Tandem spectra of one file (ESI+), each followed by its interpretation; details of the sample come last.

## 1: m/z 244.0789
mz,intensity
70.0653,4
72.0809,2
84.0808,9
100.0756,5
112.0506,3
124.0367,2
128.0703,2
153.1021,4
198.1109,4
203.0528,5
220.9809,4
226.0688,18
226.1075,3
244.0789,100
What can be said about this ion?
Ion C8H15NNaO6+, likely [M+Na]+ of C8H15NO6; structure open. Class: Organooxygen compounds. Elutes at 0.3 min.
Ranked candidates for C8H15NO6 [M+Na]+: N-acetylglucosamine, CC(=O)NC1C(O)OC(CO)C(O)C1O, p=0.30; N-Acetyl-D-Mannosamine, CC(=O)NC(C=O)C(O)C(O)C(O)CO, p=0.12; none of these, p=0.58
Peak formulas, by exact mass: 70.0653 = C4H8N+; 72.0809 = C4H10N+; 84.0808 = C5H10N+; 100.0756 = C5H10NO+; 124.0367 = C4H7NNaO2+; 128.0703 = C6H10NO2+; 203.0528 = C6H12NaO6+ (C2H3N lost); 226.0688 = C8H13NNaO5+ (H2O lost); 244.0789 = C8H15NNaO6+ precursor

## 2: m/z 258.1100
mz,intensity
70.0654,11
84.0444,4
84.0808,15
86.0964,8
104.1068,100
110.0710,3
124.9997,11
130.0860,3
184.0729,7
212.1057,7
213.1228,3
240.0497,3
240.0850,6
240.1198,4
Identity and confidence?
The ion is C8H21NO6P+. Elutes at 0.3 min.
Peak formulas, by exact mass: 70.0654 = C4H8N+; 84.0808 = C5H10N+; 86.0964 = C5H12N+; 104.1068 = C5H14NO+; 124.9997 = C2H6O4P+; 184.0729 = C5H15NO4P+ (C3H6O2 lost)

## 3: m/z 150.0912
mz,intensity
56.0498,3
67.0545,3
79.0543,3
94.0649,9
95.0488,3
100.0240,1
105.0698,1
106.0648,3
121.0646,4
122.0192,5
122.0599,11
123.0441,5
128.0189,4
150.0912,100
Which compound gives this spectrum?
The ion is C9H12NO+. Elutes at 0.5 min.
Peak formulas, by exact mass: 56.0498 = C3H6N+ (C6H6O lost); 67.0545 = C5H7+ (C4H5NO lost); 79.0543 = C6H7+ (C3H5NO lost); 94.0649 = C6H8N+ (C3H4O lost); 95.0488 = C6H7O+ (C3H5N lost); 105.0698 = C8H9+ (CH3NO lost); 106.0648 = C7H8N+ (C2H4O lost); 121.0646 = C8H9O+ (CH3N lost); 122.0599 = C7H8NO+ (C2H4 lost); 150.0912 = C9H12NO+ precursor

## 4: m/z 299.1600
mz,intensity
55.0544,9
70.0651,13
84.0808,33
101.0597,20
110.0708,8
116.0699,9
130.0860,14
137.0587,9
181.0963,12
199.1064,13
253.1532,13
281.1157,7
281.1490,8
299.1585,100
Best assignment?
The ion is C14H23N2O5+. Elutes at 0.5 min.
Peak formulas, by exact mass: 55.0544 = C4H7+; 70.0651 = C4H8N+; 84.0808 = C5H10N+; 101.0597 = C5H9O2+; 116.0699 = C5H10NO2+; 130.0860 = C6H12NO2+; 137.0587 = C8H9O2+; 181.0963 = C9H13N2O2+; 281.1490 = C14H21N2O4+ (H2O lost); 299.1585 = C14H23N2O5+ precursor

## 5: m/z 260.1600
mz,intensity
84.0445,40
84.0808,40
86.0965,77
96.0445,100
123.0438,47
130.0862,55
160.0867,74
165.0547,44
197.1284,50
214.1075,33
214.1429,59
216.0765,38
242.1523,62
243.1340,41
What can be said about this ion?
Ion C11H22N3O4+, likely [M+H]+ of C11H21N3O4; structure open. Class: Carboxylic acids and derivatives. Elutes at 0.6 min.
Peak formulas, by exact mass: 84.0445 = C4H6NO+; 84.0808 = C5H10N+; 86.0965 = C5H12N+; 96.0445 = C5H6NO+; 123.0438 = C7H7O2+; 130.0862 = C6H12NO2+; 160.0867 = C9H10N3+; 197.1284 = C10H17N2O2+ (CH5NO2 lost); 214.1075 = C10H16NO4+ (CH6N2 lost); 243.1340 = C11H19N2O4+ (NH3 lost)

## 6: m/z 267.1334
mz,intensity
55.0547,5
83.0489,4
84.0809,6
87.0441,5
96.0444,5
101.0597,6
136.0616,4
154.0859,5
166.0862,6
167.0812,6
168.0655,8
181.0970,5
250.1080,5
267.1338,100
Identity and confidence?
The ion is C13H19N2O4+. Elutes at 0.6 min.
Peak formulas, by exact mass: 55.0547 = C4H7+; 83.0489 = C5H7O+; 84.0809 = C5H10N+; 87.0441 = C4H7O2+; 96.0444 = C5H6NO+; 101.0597 = C5H9O2+; 154.0859 = C8H12NO2+; 166.0862 = C9H12NO2+; 167.0812 = C8H11N2O2+; 168.0655 = C8H10NO3+ (C5H9NO lost); 181.0970 = C9H13N2O2+ (C4H6O2 lost); 250.1080 = C13H16NO4+ (NH3 lost); 267.1338 = C13H19N2O4+ precursor

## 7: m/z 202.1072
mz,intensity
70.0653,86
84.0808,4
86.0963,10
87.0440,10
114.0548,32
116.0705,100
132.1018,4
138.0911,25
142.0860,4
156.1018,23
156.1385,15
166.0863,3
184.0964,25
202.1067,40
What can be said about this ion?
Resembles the [M+H]+ spectrum of 3-hydroxypentanoyl proline (CCC(O)CC(=O)N1CCCC1C(=O)O, m/z 216.1230); the precursor differs by -CH2. That gives C9H15NO4 ([M+H]+). Probably one CH2 fewer (demethylated form or lower homolog); the site is not known. The link is tentative. Elutes at 0.6 min.
Peak formulas, by exact mass: 70.0653 = C4H8N+; 87.0440 = C4H7O2+; 114.0548 = C5H8NO2+ (C4H8O2 lost); 116.0705 = C5H10NO2+ (C4H6O2 lost); 138.0911 = C8H12NO+ (CH2O2 + H2O lost); 142.0860 = C7H12NO2+ (C2H4O2 lost); 156.1018 = C8H14NO2+ (CH2O2 lost); 166.0863 = C9H12NO2+ (2 H2O lost); 184.0964 = C9H14NO3+ (H2O lost); 202.1067 = C9H16NO4+ precursor

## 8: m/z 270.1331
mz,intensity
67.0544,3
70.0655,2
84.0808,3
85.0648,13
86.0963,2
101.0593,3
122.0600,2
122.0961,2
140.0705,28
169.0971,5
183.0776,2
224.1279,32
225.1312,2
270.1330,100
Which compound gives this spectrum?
Tentative composition C13H20NO5+. Elutes at 0.7 min.
Peak formulas, by exact mass: 67.0544 = C5H7+; 70.0655 = C4H8N+; 84.0808 = C5H10N+; 85.0648 = C5H9O+; 86.0963 = C5H12N+; 101.0593 = C5H9O2+; 122.0600 = C7H8NO+; 122.0961 = C8H12N+; 140.0705 = C7H10NO2+; 224.1279 = C12H18NO3+ (CH2O2 lost); 270.1330 = C13H20NO5+ precursor

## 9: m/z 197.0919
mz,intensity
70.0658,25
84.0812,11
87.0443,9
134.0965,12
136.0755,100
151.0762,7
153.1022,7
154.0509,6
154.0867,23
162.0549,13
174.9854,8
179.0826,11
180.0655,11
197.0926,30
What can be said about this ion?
The ion is C9H13N2O3+. Elutes at 0.9 min.
Peak formulas, by exact mass: 70.0658 = C4H8N+; 84.0812 = C5H10N+; 87.0443 = C4H7O2+; 136.0755 = C8H10NO+ (CH3NO2 lost); 153.1022 = C8H13N2O+ (CO2 lost); 154.0867 = C8H12NO2+ (HNCO lost); 162.0549 = C9H8NO2+ (H2O + NH3 lost); 180.0655 = C9H10NO3+ (NH3 lost); 197.0926 = C9H13N2O3+ precursor

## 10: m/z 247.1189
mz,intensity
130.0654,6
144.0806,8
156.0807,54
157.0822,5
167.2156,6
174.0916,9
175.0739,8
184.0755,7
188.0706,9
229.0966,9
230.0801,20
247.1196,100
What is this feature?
The ion is best explained as C12H15N4O2+. Elutes at 1.4 min.
Peak formulas, by exact mass: 130.0654 = C9H8N+; 144.0806 = C10H10N+; 156.0807 = C11H10N+ (CH5N3O2 lost); 174.0916 = C11H12NO+ (CH3N3O lost); 175.0739 = C9H9N3O+•; 188.0706 = C11H10NO2+ (CH5N3 lost); 247.1196 = C12H15N4O2+ precursor

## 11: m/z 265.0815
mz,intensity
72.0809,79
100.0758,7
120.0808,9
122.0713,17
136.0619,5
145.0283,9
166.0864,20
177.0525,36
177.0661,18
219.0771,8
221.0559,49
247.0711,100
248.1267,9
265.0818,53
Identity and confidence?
Tentative composition C12H13N2O5+. Elutes at 2.0 min.
Peak formulas, by exact mass: 120.0808 = C8H10N+; 145.0283 = C9H5O2+; 166.0864 = C9H12NO2+ (C3HNO3 lost); 177.0661 = C9H9N2O2+ (C3H4O3 lost); 219.0771 = C11H11N2O3+ (CH2O2 lost); 221.0559 = C10H9N2O4+ (C2H4O lost); 247.0711 = C12H11N2O4+ (H2O lost); 265.0818 = C12H13N2O5+ precursor

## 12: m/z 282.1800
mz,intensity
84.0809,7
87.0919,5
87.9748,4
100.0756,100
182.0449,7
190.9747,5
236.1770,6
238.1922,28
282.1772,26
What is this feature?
The ion is C14H24N3O3+. Elutes at 2.0 min.
Peak formulas, by exact mass: 84.0809 = C5H10N+; 87.0919 = C4H11N2+; 100.0756 = C5H10NO+; 238.1922 = C13H24N3O+ (CO2 lost)

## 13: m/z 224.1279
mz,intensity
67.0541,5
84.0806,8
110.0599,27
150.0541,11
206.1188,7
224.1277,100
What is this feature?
The ion is C12H18NO3+. Elutes at 2.0 min.
Peak formulas, by exact mass: 67.0541 = C5H7+; 84.0806 = C5H10N+; 110.0599 = C6H8NO+; 150.0541 = C8H8NO2+ (C4H10O lost); 224.1277 = C12H18NO3+ precursor

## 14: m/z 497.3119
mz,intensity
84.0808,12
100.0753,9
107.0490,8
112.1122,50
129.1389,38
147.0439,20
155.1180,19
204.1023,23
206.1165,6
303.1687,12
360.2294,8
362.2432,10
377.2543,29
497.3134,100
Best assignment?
Ion C28H41N4O4+, likely [M+H]+ of C28H40N4O4; structure open. Elutes at 2.2 min.
Ranked candidates for C28H40N4O4 [M+H]+: O=C1CC(c2ccc(O)cc2)NCCCNCCCCN(C(=O)CCc2ccc(O)cc2)CCCN1 (in silico), p=0.20; none of these, p=0.80
Peak formulas, by exact mass: 84.0808 = C5H10N+; 100.0753 = C5H10NO+; 107.0490 = C7H7O+; 112.1122 = C7H14N+; 129.1389 = C7H17N2+; 147.0439 = C9H7O2+; 155.1180 = C8H15N2O+; 204.1023 = C12H14NO2+; 362.2432 = C20H32N3O3+; 377.2543 = C20H33N4O3+; 497.3134 = C28H41N4O4+ precursor

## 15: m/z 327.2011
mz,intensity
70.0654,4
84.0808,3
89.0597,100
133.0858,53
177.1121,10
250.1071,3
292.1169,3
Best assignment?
heptaethylene glycol, OCCOCCOCCOCCOCCOCCOCCO; C14H30O8, [M+H]+. No standard was run. Class: Organooxygen compounds. Elutes at 2.3 min.
Ranked candidates for C14H30O8 [M+H]+: heptaethylene glycol, OCCOCCOCCOCCOCCOCCOCCO, p=0.96; none of these, p=0.04
Peak formulas, by exact mass: 89.0597 = C4H9O2+ (*CCOCCO); 133.0858 = C6H13O3+ (*CCOCCOCCO); 177.1121 = C8H17O4+ (*CCOCCOCCOCCO)

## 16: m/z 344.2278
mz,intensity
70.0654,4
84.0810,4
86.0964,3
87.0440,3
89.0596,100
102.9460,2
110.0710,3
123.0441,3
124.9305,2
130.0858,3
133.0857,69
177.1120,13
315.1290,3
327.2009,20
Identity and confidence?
heptaethylene glycol, OCCOCCOCCOCCOCCOCCOCCO; C14H30O8, [M+NH4]+. No standard was run. Class: Organooxygen compounds. Elutes at 2.3 min.
Ranked candidates for C14H30O8 [M+NH4]+: heptaethylene glycol, OCCOCCOCCOCCOCCOCCOCCO, p=0.94; none of these, p=0.06
Peak formulas, by exact mass: 89.0596 = C4H9O2+ (*CCOCCO); 133.0857 = C6H13O3+ (*CCOCCOCCO); 177.1120 = C8H17O4+ (*CCOCCOCCOCCO); 327.2009 = C14H31O8+ (NH3 lost)

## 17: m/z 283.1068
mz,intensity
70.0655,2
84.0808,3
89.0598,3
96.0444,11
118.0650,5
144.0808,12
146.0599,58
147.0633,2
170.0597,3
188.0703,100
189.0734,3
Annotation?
The ion is C16H15N2O3+. Elutes at 2.3 min.
Ranked candidates for C16H15N2O3 [M]+: O=C(O)C(Cc1c[nH]c2ccccc12)[n+]1cccc(O)c1 (in silico), p=0.23; none of these, p=0.77
Peak formulas, by exact mass: 96.0444 = C5H6NO+; 118.0650 = C8H8N+; 144.0808 = C10H10N+; 146.0599 = C9H8NO+; 188.0703 = C11H10NO2+ (C5H5NO lost)

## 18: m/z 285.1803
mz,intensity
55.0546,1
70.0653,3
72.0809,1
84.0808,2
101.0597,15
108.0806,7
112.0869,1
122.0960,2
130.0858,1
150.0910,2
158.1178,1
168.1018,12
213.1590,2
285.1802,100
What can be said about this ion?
Tentative composition C14H25N2O4+. Elutes at 2.3 min.
Ranked candidates for C14H24N2O4 [M+H]+: O=C(O)CCCCN=CCCC=NCCCCC(=O)O (in silico), p=0.13; none of these, p=0.87
Peak formulas, by exact mass: 55.0546 = C4H7+; 70.0653 = C4H8N+; 72.0809 = C4H10N+; 84.0808 = C5H10N+; 101.0597 = C5H9O2+; 108.0806 = C7H10N+; 122.0960 = C8H12N+; 130.0858 = C6H12NO2+; 150.0910 = C9H12NO+; 158.1178 = C8H16NO2+; 168.1018 = C9H14NO2+; 213.1590 = C11H21N2O2+ (C3H4O2 lost); 285.1802 = C14H25N2O4+ precursor

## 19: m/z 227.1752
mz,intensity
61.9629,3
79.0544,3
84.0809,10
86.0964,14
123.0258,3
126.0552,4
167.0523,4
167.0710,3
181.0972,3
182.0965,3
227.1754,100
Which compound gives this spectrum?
The ion is C12H23N2O2+. Elutes at 2.3 min.
Peak formulas, by exact mass: 79.0544 = C6H7+; 84.0809 = C5H10N+; 86.0964 = C5H12N+; 126.0552 = C6H8NO2+; 227.1754 = C12H23N2O2+ precursor

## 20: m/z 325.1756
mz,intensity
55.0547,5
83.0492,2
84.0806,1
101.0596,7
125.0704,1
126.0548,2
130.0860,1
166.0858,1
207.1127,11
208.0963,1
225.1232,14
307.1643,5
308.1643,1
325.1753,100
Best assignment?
Tentative composition C16H25N2O5+. Elutes at 2.4 min.
Peak formulas, by exact mass: 55.0547 = C4H7+; 83.0492 = C5H7O+; 84.0806 = C5H10N+; 101.0596 = C5H9O2+; 125.0704 = C6H9N2O+; 126.0548 = C6H8NO2+; 130.0860 = C6H12NO2+; 166.0858 = C9H12NO2+; 207.1127 = C11H15N2O2+; 208.0963 = C11H14NO3+; 225.1232 = C11H17N2O3+; 307.1643 = C16H23N2O4+ (H2O lost); 325.1753 = C16H25N2O5+ precursor

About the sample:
Source: Mus musculus
Instrument: Q Exactive
Run details: material: stool; latitude and longitude as deposited: 42.06 N, 87.67 W; treatment: BBS (control); method: C18 reverse phase, positive mode, Q Exactive; strain: C57BL/6N; time: surgery; extract: methanol-water (1:1); sleep: sleep deprivation
Data set: ONR Primary - Stool
